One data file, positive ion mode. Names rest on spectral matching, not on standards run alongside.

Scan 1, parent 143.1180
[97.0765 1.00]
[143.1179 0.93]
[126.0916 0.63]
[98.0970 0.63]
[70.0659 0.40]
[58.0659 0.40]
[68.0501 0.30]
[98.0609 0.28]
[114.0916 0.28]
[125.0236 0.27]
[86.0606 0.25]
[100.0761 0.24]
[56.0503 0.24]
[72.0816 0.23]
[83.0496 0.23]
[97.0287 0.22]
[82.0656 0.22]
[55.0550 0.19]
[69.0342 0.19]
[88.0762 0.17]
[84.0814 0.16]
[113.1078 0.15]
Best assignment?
The ion is C7H15N2O+. Estimated probability 1.00. It comes off at 0.3 min.
Assigned peaks: 55.0550 = C4H7+ loss of C3H8N2O; 56.0503 = C3H6N+ loss of C4H9NO; 58.0659 = C3H8N+ loss of C4H7NO; 68.0501 = C4H6N+ loss of C3H9NO; 69.0342 = C4H5O+ loss of C3H10N2; 70.0659 = C4H8N+ loss of C3H7NO; 72.0816 = C4H10N+ loss of C3H5NO; 82.0656 = C5H8N+ loss of C2H7NO; 83.0496 = C5H7O+ loss of C2H8N2; 84.0814 = C5H10N+ loss of C2H5NO; 86.0606 = C4H8NO+ loss of C3H7N; 88.0762 = C4H10NO+ loss of C3H5N; 97.0765 = C5H9N2+ loss of C2H6O; 98.0609 = C5H8NO+ loss of C2H7N; 98.0970 = C6H12N+ loss of CH3NO; 100.0761 = C5H10NO+ loss of C2H5N; 113.1078 = C6H13N2+ loss of CH2O; 114.0916 = C6H12NO+ loss of CH3N; 126.0916 = C7H12NO+ loss of NH3; 143.1179 = precursor

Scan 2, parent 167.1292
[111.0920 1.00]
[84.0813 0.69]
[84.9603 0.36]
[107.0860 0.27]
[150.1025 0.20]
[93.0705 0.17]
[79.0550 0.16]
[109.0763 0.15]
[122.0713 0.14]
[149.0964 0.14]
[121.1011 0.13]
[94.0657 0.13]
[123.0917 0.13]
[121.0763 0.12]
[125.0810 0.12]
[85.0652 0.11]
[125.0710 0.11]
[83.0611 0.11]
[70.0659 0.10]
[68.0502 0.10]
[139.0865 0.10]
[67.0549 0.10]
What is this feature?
The ion is C8H15N4+. Estimated probability 0.99. It comes off at 0.3 min.
Assigned peaks: 67.0549 = C5H7+; 68.0502 = C4H6N+ loss of C4H9N3; 70.0659 = C4H8N+ loss of C4H7N3; 79.0550 = C6H7+ loss of C2H8N4; 83.0611 = C4H7N2+ loss of C4H8N2; 84.0813 = C5H10N+ loss of C3H5N3; 94.0657 = C6H8N+ loss of C2H7N3; 109.0763 = C6H9N2+ loss of C2H6N2; 111.0920 = C6H11N2+ loss of C2H4N2; 121.0763 = C7H9N2+ loss of CH6N2; 122.0713 = C6H8N3+ loss of C2H7N; 123.0917 = C7H11N2+ loss of CH4N2; 150.1025 = C8H12N3+ loss of NH3

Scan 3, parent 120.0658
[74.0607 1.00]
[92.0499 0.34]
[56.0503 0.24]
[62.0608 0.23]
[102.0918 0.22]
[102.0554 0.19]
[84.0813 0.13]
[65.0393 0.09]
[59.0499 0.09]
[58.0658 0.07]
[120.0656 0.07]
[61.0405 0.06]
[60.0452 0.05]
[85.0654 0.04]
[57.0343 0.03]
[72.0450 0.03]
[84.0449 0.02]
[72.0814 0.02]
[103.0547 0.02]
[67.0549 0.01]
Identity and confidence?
C4H10NO3+; most likely C4H9NO3 as [M+H]+. No structure assigned. Class: Carboxylic acids and derivatives. Estimated probability 1.00. It comes off at 0.4 min.
Assigned peaks: 56.0503 = C3H6N+ loss of CH2O2 + H2O; 58.0658 = C3H8N+ loss of CH2O3; 59.0499 = C3H7O+ loss of CH3NO2; 60.0452 = C2H6NO+ loss of C2H4O2; 62.0608 = C2H8NO+ loss of C2H2O2; 74.0607 = C3H8NO+ loss of CH2O2; 102.0554 = C4H8NO2+ loss of H2O; 120.0656 = precursor
Ranked candidates for C4H9NO3 [M+H]+: threonine, CC(O)C(N)C(=O)O 19%; something else 81%

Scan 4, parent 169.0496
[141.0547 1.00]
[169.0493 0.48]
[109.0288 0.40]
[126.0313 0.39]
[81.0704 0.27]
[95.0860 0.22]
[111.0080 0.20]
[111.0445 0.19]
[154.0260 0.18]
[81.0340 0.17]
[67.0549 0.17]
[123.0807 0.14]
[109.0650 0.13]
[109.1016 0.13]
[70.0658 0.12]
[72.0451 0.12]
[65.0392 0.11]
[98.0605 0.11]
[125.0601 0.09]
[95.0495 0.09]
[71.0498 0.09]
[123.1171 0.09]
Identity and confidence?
Formula only (level 4): C8H8O4, [M+H]+. It comes off at 0.1 min.
Assigned peaks: 65.0392 = C5H5+; 67.0549 = C5H7+; 71.0498 = C4H7O+ loss of C4H2O3; 81.0340 = C5H5O+ loss of C3H4O3; 81.0704 = C6H9+ loss of C2O4; 95.0495 = C6H7O+ loss of C2H2O3; 109.0288 = C6H5O2+ loss of C2H4O2; 111.0080 = C5H3O3+ loss of C3H6O; 111.0445 = C6H7O2+ loss of C2H2O2; 125.0601 = C7H9O2+ loss of CO2; 126.0313 = C6H6O3+•; 141.0547 = C7H9O3+ loss of CO; 154.0260 = C7H6O4+•; 169.0493 = precursor

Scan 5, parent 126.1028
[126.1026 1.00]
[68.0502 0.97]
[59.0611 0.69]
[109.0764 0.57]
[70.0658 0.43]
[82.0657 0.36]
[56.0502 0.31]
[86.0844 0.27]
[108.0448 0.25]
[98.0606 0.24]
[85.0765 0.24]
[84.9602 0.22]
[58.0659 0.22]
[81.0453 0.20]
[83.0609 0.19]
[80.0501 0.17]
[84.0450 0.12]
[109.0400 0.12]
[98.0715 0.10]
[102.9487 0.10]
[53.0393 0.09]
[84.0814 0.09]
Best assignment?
The ion is C6H12N3+. Estimated probability 0.99. It comes off at 0.2 min.
Assigned peaks: 53.0393 = C4H5+ loss of C2H7N3; 56.0502 = C3H6N+ loss of C3H6N2; 58.0659 = C3H8N+ loss of C3H4N2; 59.0611 = C2H7N2+ loss of C4H5N; 68.0502 = C4H6N+ loss of C2H6N2; 70.0658 = C4H8N+ loss of C2H4N2; 80.0501 = C5H6N+ loss of CH6N2; 81.0453 = C4H5N2+ loss of C2H7N; 82.0657 = C5H8N+ loss of CH4N2; 83.0609 = C4H7N2+ loss of C2H5N; 84.0814 = C5H10N+ loss of CH2N2; 85.0765 = C4H9N2+ loss of C2H3N; 98.0715 = C4H8N3+ loss of C2H4; 109.0764 = C6H9N2+ loss of NH3; 126.1026 = precursor

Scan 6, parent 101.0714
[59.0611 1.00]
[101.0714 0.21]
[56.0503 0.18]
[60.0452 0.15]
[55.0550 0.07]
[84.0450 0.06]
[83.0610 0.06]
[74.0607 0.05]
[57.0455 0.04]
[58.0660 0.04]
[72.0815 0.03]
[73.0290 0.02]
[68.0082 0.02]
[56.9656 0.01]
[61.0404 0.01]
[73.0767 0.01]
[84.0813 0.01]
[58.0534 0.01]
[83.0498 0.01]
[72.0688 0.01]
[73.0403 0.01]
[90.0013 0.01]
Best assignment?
The ion is C4H9N2O+. Estimated probability 1.00. It comes off at 0.2 min.
Assigned peaks: 56.0503 = C3H6N+ loss of CH3NO; 59.0611 = C2H7N2+ loss of C2H2O; 60.0452 = C2H6NO+ loss of C2H3N; 74.0607 = C3H8NO+ loss of HCN; 83.0610 = C4H7N2+ loss of H2O; 84.0450 = C4H6NO+ loss of NH3; 101.0714 = precursor

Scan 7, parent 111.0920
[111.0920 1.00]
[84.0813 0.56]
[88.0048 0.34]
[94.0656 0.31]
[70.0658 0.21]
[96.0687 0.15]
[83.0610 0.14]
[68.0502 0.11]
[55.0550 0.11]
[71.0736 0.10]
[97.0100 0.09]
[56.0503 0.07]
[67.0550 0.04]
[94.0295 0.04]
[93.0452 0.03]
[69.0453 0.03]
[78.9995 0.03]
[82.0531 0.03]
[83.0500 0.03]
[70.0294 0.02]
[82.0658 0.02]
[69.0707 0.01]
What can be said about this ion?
The ion is C6H11N2+. Estimated probability 1.00. May be an in-source fragment of scan 2. It comes off at 0.2 min.
Assigned peaks: 55.0550 = C4H7+ loss of C2H4N2; 56.0503 = C3H6N+ loss of C3H5N; 67.0550 = C5H7+ loss of CH4N2; 68.0502 = C4H6N+ loss of C2H5N; 69.0453 = C3H5N2+ loss of C3H6; 70.0658 = C4H8N+ loss of C2H3N; 83.0610 = C4H7N2+ loss of C2H4; 84.0813 = C5H10N+ loss of HCN; 94.0656 = C6H8N+ loss of NH3; 111.0920 = precursor

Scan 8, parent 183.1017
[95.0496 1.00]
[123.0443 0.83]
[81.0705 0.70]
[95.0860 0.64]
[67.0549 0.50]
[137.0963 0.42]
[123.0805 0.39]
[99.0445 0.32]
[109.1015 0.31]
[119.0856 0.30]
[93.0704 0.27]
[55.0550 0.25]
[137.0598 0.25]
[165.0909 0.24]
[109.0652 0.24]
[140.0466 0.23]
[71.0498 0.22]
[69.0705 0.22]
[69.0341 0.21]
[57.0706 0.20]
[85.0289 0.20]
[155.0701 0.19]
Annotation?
C10H15O3+ fits the precursor and fragments; [M+H]+ of C10H14O3. Structure not assigned. It comes off at 0.1 min.
Assigned peaks: 55.0550 = C4H7+; 57.0706 = C4H9+; 67.0549 = C5H7+; 69.0341 = C4H5O+; 69.0705 = C5H9+; 71.0498 = C4H7O+; 81.0705 = C6H9+; 85.0289 = C4H5O2+ loss of C6H10O; 93.0704 = C7H9+ loss of C3H6O3; 95.0496 = C6H7O+ loss of C4H8O2; 95.0860 = C7H11+ loss of C3H4O3; 99.0445 = C5H7O2+ loss of C5H8O; 109.0652 = C7H9O+ loss of C3H6O2; 109.1015 = C8H13+ loss of C2H2O3; 119.0856 = C9H11+ loss of CH2O2 + H2O; 123.0443 = C7H7O2+ loss of C3H8O; 123.0805 = C8H11O+ loss of C2H4O2; 137.0598 = C8H9O2+ loss of C2H6O; 137.0963 = C9H13O+ loss of CH2O2; 140.0466 = C7H8O3+•; 155.0701 = C8H11O3+ loss of C2H4; 165.0909 = C10H13O2+ loss of H2O

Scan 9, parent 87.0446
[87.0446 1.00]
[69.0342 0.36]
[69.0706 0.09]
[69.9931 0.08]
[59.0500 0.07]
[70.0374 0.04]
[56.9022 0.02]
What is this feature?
C4H7O2+; most likely C4H6O2 as [M+H]+. No structure assigned. Estimated probability 0.96. It comes off at 0.2 min.
Assigned peaks: 59.0500 = C3H7O+ loss of CO; 69.0342 = C4H5O+ loss of H2O; 87.0446 = precursor
Ranked candidates for C4H6O2 [M+H]+: gamma-Butyrolactone, O=C1CCCO1 12%; Cyclopropane carboxylic acid, O=C(O)C1CC1 3%; CC(=O)C(C)=O 3%; something else 82%

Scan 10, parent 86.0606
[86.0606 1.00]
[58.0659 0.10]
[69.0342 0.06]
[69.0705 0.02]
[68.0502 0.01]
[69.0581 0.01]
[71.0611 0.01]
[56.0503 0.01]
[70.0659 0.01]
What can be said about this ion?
The ion is C4H8NO+. Estimated probability 1.00. It comes off at 0.3 min.
Assigned peaks: 56.0503 = C3H6N+ loss of CH2O; 58.0659 = C3H8N+ loss of CO; 68.0502 = C4H6N+ loss of H2O; 69.0342 = C4H5O+ loss of NH3; 86.0606 = precursor

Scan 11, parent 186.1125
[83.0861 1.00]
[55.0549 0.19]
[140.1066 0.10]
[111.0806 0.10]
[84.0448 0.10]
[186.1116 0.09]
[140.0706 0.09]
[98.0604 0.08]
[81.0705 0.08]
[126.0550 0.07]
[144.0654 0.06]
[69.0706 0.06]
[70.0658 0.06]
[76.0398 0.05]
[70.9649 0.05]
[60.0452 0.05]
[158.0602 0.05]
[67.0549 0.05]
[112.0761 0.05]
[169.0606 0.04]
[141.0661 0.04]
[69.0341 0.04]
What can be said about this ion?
C9H16NO3+; most likely C9H15NO3 as [M+H]+. No structure assigned. Estimated probability 0.93. It comes off at 0.1 min.
Assigned peaks: 55.0549 = C4H7+; 60.0452 = C2H6NO+; 67.0549 = C5H7+; 69.0341 = C4H5O+; 69.0706 = C5H9+; 70.0658 = C4H8N+; 76.0398 = C2H6NO2+; 81.0705 = C6H9+; 83.0861 = C6H11+; 84.0448 = C4H6NO+; 98.0604 = C5H8NO+ loss of C4H8O2; 111.0806 = C7H11O+ loss of C2H5NO2; 112.0761 = C6H10NO+ loss of C3H6O2; 126.0550 = C6H8NO2+ loss of C3H8O; 140.0706 = C7H10NO2+ loss of C2H6O; 140.1066 = C8H14NO+ loss of CH2O2; 144.0654 = C6H10NO3+ loss of C3H6; 186.1116 = precursor
Ranked candidates for C9H15NO3 [M+H]+: N-[(3E)-hept-3-enoyl]glycine, CCCC=CCC(=O)NCC(=O)O 22%; something else 78%

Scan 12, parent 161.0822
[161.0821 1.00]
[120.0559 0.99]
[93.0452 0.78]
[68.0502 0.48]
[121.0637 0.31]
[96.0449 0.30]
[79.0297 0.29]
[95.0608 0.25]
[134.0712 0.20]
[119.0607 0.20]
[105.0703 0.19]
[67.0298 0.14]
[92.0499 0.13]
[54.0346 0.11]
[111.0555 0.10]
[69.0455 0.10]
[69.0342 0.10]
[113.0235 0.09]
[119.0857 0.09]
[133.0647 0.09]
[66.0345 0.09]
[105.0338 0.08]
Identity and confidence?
The ion is C8H9N4+. Estimated probability 1.00. It comes off at 0.1 min.
Assigned peaks: 54.0346 = C3H4N+; 66.0345 = C4H4N+ loss of C4H5N3; 67.0298 = C3H3N2+ loss of C5H6N2; 68.0502 = C4H6N+ loss of C4H3N3; 69.0455 = C3H5N2+ loss of C5H4N2; 79.0297 = C4H3N2+ loss of C4H6N2; 92.0499 = C6H6N+ loss of C2H3N3; 93.0452 = C5H5N2+ loss of C3H4N2; 95.0608 = C5H7N2+ loss of C3H2N2; 119.0607 = C7H7N2+ loss of CH2N2; 120.0559 = C6H6N3+ loss of C2H3N; 121.0637 = C6H7N3+•; 134.0712 = C7H8N3+ loss of HCN; 161.0821 = precursor

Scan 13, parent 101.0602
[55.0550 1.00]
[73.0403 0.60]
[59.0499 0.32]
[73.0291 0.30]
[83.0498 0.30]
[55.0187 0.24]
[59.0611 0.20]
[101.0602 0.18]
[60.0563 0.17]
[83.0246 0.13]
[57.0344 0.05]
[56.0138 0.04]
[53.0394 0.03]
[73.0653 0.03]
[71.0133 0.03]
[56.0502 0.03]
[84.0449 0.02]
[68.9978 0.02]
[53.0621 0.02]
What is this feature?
C5H9O2+; most likely C5H8O2 as [M+H]+. No structure assigned. Class: Lactones. Estimated probability 0.93. It comes off at 0.2 min.
Assigned peaks: 55.0187 = C3H3O+ loss of C2H6O; 55.0550 = C4H7+ loss of CH2O2; 57.0344 = C3H5O+ loss of C2H4O; 59.0499 = C3H7O+ loss of C2H2O; 73.0291 = C3H5O2+ loss of C2H4; 83.0498 = C5H7O+ loss of H2O; 101.0602 = precursor
Ranked candidates for C5H8O2 [M+H]+: 5-valerolactone, O=C1CCCCO1 46%; pent-2-enoic acid, CCC=CC(=O)O 9%; 4-ethyloxetan-2-one, CCC1CC(=O)O1 5%; something else 40%

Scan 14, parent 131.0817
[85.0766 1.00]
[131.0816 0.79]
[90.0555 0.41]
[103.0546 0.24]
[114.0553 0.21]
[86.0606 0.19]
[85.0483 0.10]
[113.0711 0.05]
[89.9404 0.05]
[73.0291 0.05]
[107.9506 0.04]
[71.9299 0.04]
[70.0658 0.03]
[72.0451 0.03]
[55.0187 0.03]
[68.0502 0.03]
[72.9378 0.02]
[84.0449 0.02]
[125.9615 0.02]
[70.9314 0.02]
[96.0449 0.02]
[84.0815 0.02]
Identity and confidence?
The ion is C5H11N2O2+. Estimated probability 1.00. It comes off at 0.2 min.
Assigned peaks: 73.0291 = C3H5O2+ loss of C2H6N2; 85.0766 = C4H9N2+ loss of CH2O2; 86.0606 = C4H8NO+ loss of CH3NO; 90.0555 = C3H8NO2+ loss of C2H3N; 113.0711 = C5H9N2O+ loss of H2O; 114.0553 = C5H8NO2+ loss of NH3; 131.0816 = precursor

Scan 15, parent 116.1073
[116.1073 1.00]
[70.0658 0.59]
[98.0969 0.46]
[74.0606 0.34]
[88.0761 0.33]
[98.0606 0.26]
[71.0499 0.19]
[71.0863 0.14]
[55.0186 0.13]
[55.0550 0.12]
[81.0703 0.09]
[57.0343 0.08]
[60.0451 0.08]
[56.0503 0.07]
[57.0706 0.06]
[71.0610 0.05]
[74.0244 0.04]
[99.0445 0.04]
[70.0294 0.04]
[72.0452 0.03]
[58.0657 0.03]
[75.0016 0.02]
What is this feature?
The ion is C6H14NO+. Estimated probability 1.00. It comes off at 0.2 min.
Assigned peaks: 55.0186 = C3H3O+ loss of C3H11N; 55.0550 = C4H7+ loss of C2H7NO; 56.0503 = C3H6N+ loss of C3H8O; 57.0343 = C3H5O+ loss of C3H9N; 57.0706 = C4H9+ loss of C2H5NO; 58.0657 = C3H8N+ loss of C3H6O; 60.0451 = C2H6NO+ loss of C4H8; 70.0658 = C4H8N+ loss of C2H6O; 71.0499 = C4H7O+ loss of C2H7N; 71.0863 = C5H11+ loss of CH3NO; 72.0452 = C3H6NO+ loss of C3H8; 74.0606 = C3H8NO+ loss of C3H6; 81.0703 = C6H9+ loss of H2O + NH3; 88.0761 = C4H10NO+ loss of C2H4; 98.0969 = C6H12N+ loss of H2O; 116.1073 = precursor

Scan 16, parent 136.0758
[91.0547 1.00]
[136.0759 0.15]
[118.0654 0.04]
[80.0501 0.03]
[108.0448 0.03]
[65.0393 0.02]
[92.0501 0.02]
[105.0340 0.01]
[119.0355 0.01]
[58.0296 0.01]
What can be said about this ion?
The ion is C8H10NO+. Class: Benzene and substituted derivatives. Estimated probability 1.00. It comes off at 0.0 min.
Assigned peaks: 91.0547 = C7H7+ loss of CH3NO; 118.0654 = C8H8N+ loss of H2O; 136.0759 = precursor

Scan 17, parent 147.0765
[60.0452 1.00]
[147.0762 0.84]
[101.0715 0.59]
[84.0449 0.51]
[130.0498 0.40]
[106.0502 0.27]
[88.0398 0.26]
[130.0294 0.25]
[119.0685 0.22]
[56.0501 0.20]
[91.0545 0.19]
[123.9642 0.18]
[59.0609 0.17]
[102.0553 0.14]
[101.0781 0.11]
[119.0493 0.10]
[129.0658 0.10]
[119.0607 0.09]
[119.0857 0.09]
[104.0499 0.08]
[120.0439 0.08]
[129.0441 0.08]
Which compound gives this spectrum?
C5H11N2O3+; most likely C5H10N2O3 as [M+H]+. No structure assigned. Class: Carboxylic acids and derivatives. Estimated probability 0.80. It comes off at 0.2 min.
Assigned peaks: 56.0501 = C3H6N+ loss of C2H5NO3; 59.0609 = C2H7N2+ loss of C3H4O3; 60.0452 = C2H6NO+ loss of C3H5NO2; 84.0449 = C4H6NO+ loss of CH5NO2; 88.0398 = C3H6NO2+ loss of C2H5NO; 101.0715 = C4H9N2O+ loss of CH2O2; 102.0553 = C4H8NO2+ loss of CH3NO; 106.0502 = C3H8NO3+ loss of C2H3N; 129.0658 = C5H9N2O2+ loss of H2O; 130.0498 = C5H8NO3+ loss of NH3; 147.0762 = precursor

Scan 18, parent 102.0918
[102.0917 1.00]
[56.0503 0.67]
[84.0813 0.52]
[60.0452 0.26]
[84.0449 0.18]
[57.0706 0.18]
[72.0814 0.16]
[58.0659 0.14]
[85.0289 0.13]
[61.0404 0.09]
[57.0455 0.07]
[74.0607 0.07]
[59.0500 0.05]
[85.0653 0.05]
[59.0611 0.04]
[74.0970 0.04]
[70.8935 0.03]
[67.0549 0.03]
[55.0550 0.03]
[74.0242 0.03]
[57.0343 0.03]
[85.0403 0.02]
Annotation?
The ion is C5H12NO+. Estimated probability 1.00. It comes off at 0.3 min.
Assigned peaks: 55.0550 = C4H7+ loss of CH5NO; 56.0503 = C3H6N+ loss of C2H6O; 57.0706 = C4H9+ loss of CH3NO; 58.0659 = C3H8N+ loss of C2H4O; 59.0500 = C3H7O+ loss of C2H5N; 60.0452 = C2H6NO+ loss of C3H6; 67.0549 = C5H7+ loss of H2O + NH3; 72.0814 = C4H10N+ loss of CH2O; 74.0607 = C3H8NO+ loss of C2H4; 74.0970 = C4H12N+ loss of CO; 84.0813 = C5H10N+ loss of H2O; 85.0653 = C5H9O+ loss of NH3; 102.0917 = precursor

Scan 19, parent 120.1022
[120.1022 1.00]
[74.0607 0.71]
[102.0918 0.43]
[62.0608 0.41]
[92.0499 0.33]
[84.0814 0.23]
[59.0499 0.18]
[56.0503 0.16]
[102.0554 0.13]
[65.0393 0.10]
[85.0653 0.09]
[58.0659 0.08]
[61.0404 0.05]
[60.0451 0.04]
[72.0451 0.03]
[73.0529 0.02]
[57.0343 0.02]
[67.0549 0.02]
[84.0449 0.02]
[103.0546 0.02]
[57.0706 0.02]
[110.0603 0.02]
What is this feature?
The ion is C5H14NO2+. Class: Organonitrogen compounds. Estimated probability 1.00. It comes off at 0.3 min.
Assigned peaks: 56.0503 = C3H6N+ loss of C2H8O2; 58.0659 = C3H8N+ loss of C2H6O2; 59.0499 = C3H7O+ loss of C2H7NO; 60.0451 = C2H6NO+ loss of C3H8O; 62.0608 = C2H8NO+ loss of C3H6O; 74.0607 = C3H8NO+ loss of C2H6O; 84.0814 = C5H10N+ loss of 2 H2O; 85.0653 = C5H9O+ loss of H2O + NH3; 102.0918 = C5H12NO+ loss of H2O; 120.1022 = precursor

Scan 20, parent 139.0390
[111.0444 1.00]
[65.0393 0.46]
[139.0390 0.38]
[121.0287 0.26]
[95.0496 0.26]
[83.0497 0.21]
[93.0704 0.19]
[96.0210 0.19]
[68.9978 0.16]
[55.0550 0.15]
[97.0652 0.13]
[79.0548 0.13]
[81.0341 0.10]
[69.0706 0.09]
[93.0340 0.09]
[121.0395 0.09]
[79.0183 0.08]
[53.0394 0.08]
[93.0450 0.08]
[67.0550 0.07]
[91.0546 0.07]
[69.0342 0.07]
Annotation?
C7H7O3+; most likely C7H6O3 as [M+H]+. No structure assigned. Estimated probability 0.91. It comes off at 0.1 min.
Assigned peaks: 53.0394 = C4H5+ loss of C3H2O3; 55.0550 = C4H7+ loss of C3O3; 65.0393 = C5H5+ loss of C2H2O3; 67.0550 = C5H7+ loss of C2O3; 68.9978 = C3HO2+ loss of C4H6O; 69.0342 = C4H5O+ loss of C3H2O2; 79.0183 = C5H3O+ loss of C2H4O2; 81.0341 = C5H5O+ loss of C2H2O2; 83.0497 = C5H7O+ loss of C2O2; 93.0340 = C6H5O+ loss of CH2O2; 95.0496 = C6H7O+ loss of CO2; 96.0210 = C5H4O2+•; 111.0444 = C6H7O2+ loss of CO; 121.0287 = C7H5O2+ loss of H2O; 139.0390 = precursor
Ranked candidates for C7H6O3 [M+H]+: COC1=CC(=O)C=CC1=O 13%; 4-methoxycyclohexa-3,5-diene-1,2-dione, COC1=CC(=O)C(=O)C=C1 9%; 3-methoxy-[1,2]benzoquinone, COC1=CC=CC(=O)C1=O 7%; 2-hydroxy-5-methylcyclohexa-2,5-diene-1,4-dione, CC1=CC(=O)C(O)=CC1=O 5%; 4-(hydroxymethyl)cyclohexa-3,5-diene-1,2-dione, O=C1C=CC(CO)=CC1=O 4%; something else 62%

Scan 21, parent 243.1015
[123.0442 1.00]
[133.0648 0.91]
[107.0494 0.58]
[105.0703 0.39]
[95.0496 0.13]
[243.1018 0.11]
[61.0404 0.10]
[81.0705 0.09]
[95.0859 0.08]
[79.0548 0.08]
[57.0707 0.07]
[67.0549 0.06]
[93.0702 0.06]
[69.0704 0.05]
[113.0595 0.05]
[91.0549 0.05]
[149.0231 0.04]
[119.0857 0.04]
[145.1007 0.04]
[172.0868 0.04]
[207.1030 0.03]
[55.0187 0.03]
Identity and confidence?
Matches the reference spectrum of Equol. Formula C15H14O3, ion [M+H]+, structure Oc1ccc(C2COc3cc(O)ccc3C2)cc1. Class: Phenylpropanoids and polyketides > Isoflavonoids. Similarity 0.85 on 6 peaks. It comes off at 0.1 min.
Assigned peaks: 79.0548 = C6H7+; 95.0496 = C6H7O+ (piece *c1ccc(O)cc1); 105.0703 = C8H9+; 107.0494 = C7H7O+ hydroxybenzyl; 123.0442 = C7H7O2+; 133.0648 = C9H9O+; 243.1018 = precursor

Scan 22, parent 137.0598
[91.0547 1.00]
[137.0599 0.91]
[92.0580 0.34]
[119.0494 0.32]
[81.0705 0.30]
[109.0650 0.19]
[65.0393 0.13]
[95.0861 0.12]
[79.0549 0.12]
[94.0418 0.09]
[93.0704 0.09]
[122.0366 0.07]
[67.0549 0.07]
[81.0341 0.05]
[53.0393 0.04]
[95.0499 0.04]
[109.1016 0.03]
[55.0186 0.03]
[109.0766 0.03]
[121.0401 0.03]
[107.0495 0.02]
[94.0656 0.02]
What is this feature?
The ion is C8H9O2+. Estimated probability 1.00. It comes off at 0.1 min.
Assigned peaks: 53.0393 = C4H5+ loss of C4H4O2; 65.0393 = C5H5+ loss of C3H4O2; 67.0549 = C5H7+ loss of C3H2O2; 79.0549 = C6H7+ loss of C2H2O2; 81.0341 = C5H5O+ loss of C3H4O; 81.0705 = C6H9+ loss of C2O2; 91.0547 = C7H7+ loss of CH2O2; 93.0704 = C7H9+ loss of CO2; 109.0650 = C7H9O+ loss of CO; 119.0494 = C8H7O+ loss of H2O; 137.0599 = precursor

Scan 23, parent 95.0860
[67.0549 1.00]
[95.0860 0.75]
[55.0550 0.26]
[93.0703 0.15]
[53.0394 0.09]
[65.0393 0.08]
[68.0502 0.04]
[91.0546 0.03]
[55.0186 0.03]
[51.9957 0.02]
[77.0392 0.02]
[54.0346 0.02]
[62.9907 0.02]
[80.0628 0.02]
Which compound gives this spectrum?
The ion is C7H11+. Estimated probability 1.00. It comes off at 0.0 min.
Assigned peaks: 53.0394 = C4H5+ loss of C3H6; 55.0550 = C4H7+ loss of C3H4; 65.0393 = C5H5+ loss of C2H6; 67.0549 = C5H7+ loss of C2H4; 95.0860 = precursor
Ranked candidates for C7H12O [M+H-H2O]+: 2E,4Z-Heptadien-1-ol, CCC=CC=CCO 13%; something else 87%

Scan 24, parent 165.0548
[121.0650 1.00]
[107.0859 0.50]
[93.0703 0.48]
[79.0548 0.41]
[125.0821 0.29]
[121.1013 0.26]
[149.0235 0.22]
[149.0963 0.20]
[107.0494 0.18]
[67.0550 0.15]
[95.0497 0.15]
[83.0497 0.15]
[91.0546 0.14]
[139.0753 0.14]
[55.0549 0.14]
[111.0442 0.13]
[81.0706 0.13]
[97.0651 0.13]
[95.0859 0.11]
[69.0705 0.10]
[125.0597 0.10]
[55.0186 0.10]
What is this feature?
The ion is C9H9O3+. Estimated probability 0.97. It comes off at 0.2 min.
Assigned peaks: 55.0186 = C3H3O+; 67.0550 = C5H7+ loss of C4H2O3; 79.0548 = C6H7+ loss of C3H2O3; 81.0706 = C6H9+ loss of C3O3; 83.0497 = C5H7O+ loss of C4H2O2; 91.0546 = C7H7+ loss of C2H2O3; 93.0703 = C7H9+ loss of C2O3; 95.0497 = C6H7O+ loss of C3H2O2; 107.0494 = C7H7O+ loss of C2H2O2; 111.0442 = C6H7O2+ loss of C3H2O; 121.0650 = C8H9O+ loss of CO2; 149.0235 = C8H5O3+ loss of CH4

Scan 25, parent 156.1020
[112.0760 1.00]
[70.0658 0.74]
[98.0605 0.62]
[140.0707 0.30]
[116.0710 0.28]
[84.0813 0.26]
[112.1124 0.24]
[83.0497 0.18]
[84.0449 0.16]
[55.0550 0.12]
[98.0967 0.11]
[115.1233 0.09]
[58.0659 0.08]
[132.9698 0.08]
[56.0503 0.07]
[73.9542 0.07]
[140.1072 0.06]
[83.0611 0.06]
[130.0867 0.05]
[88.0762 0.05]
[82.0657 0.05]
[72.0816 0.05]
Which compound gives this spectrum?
The ion is C8H14NO2+. Estimated probability 0.94. It comes off at 0.3 min.
Assigned peaks: 55.0550 = C4H7+; 56.0503 = C3H6N+; 58.0659 = C3H8N+ loss of C5H6O2; 70.0658 = C4H8N+ loss of C4H6O2; 72.0816 = C4H10N+ loss of C4H4O2; 82.0657 = C5H8N+ loss of C3H6O2; 83.0497 = C5H7O+ loss of C3H7NO; 84.0449 = C4H6NO+ loss of C4H8O; 84.0813 = C5H10N+ loss of C3H4O2; 88.0762 = C4H10NO+ loss of C4H4O; 98.0605 = C5H8NO+ loss of C3H6O; 98.0967 = C6H12N+ loss of C2H2O2; 112.0760 = C6H10NO+ loss of C2H4O; 112.1124 = C7H14N+ loss of CO2; 116.0710 = C5H10NO2+ loss of C3H4; 130.0867 = C6H12NO2+ loss of C2H2; 140.0707 = C7H10NO2+ loss of CH4

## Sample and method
Acquired on: Q Exactive Plus
Material: carnitine standard
Method: positive mode, Q Exactive Plus
Run type: standard
Dataset: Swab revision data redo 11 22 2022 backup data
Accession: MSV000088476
